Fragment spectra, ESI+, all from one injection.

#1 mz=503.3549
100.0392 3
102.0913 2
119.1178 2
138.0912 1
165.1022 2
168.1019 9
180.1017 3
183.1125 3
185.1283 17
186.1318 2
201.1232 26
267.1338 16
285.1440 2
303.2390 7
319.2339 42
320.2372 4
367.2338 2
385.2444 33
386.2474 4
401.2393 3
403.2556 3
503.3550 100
Ion C23H47N6O6+, likely [M+H]+ of C23H46N6O6; structure open. Class: Fatty Acyls. Retention 0.9 min.
Chance of each structure for C23H46N6O6 [M+H]+: NCCCCCN(O)C(=O)CCC(=O)NCCCCCNC(=O)CCC(=O)N(O)CCCCCN: 13% | NCCCCCNC(=O)CCC(=O)N(O)CCCCCNC(=O)CCC(=O)N(O)CCCCCN (in silico): 10% | not listed: 77%
Peak assignments: 503.3550: C23H47N6O6+ (precursor) | 403.2556: C18H35N4O6+ | 401.2393: C18H33N4O6+ | 385.2444: C18H33N4O5+ | 319.2339: C14H31N4O4+ | 303.2390: C14H31N4O3+ | 285.1440: C13H21N2O5+ | 267.1338: C13H19N2O4+ | 185.1283: C9H17N2O2+ | 183.1125: C9H15N2O2+ | 180.1017: C10H14NO2+ | 168.1019: C9H14NO2+ | 165.1022: C9H13N2O+ | 119.1178: C5H15N2O+ | 100.0392: C4H6NO2+

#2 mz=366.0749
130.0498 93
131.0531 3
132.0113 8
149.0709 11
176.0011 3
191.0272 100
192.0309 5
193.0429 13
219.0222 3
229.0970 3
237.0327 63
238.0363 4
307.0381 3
Ion formula probably C15H16N3O6S+. Retention 1.1 min.
Peak assignments: 237.0327: C10H9N2O3S+ | 193.0429: C9H9N2OS+ | 191.0272: C9H7N2OS+ | 149.0709: C8H9N2O+ | 132.0113: C4H6NO2S+ | 130.0498: C5H8NO3+

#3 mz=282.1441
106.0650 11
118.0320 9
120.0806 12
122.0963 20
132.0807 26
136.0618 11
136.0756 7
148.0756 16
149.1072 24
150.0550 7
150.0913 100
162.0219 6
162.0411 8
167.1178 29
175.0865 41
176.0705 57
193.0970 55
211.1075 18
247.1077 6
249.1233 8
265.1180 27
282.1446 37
Composition C13H20N3O4+; not identified further. Retention 1.1 min.
Peak assignments: 282.1446: C13H20N3O4+ (precursor) | 265.1180: C13H17N2O4+ (NH3 lost) | 247.1077: C13H15N2O3+ (H2O + NH3 lost) | 211.1075: C10H15N2O3+ (C3H5NO lost) | 193.0970: C10H13N2O2+ (C3H7NO2 lost) | 176.0705: C10H10NO2+ | 175.0865: C10H11N2O+ | 167.1178: C9H15N2O+ | 150.0913: C9H12NO+ | 150.0550: C8H8NO2+ | 149.1072: C9H13N2+ | 148.0756: C9H10NO+ | 136.0756: C8H10NO+ | 132.0807: C9H10N+ | 122.0963: C8H12N+ | 120.0806: C8H10N+ | 106.0650: C7H8N+

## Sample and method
Source: Streptomyces sp.
Instrument: Q Exactive
Sample: time: 14 days; medium: ISP-2 agar; material: culture extract; method: C18 reversed phase, positive mode DDA, Q Exactive; extract: methanol
Data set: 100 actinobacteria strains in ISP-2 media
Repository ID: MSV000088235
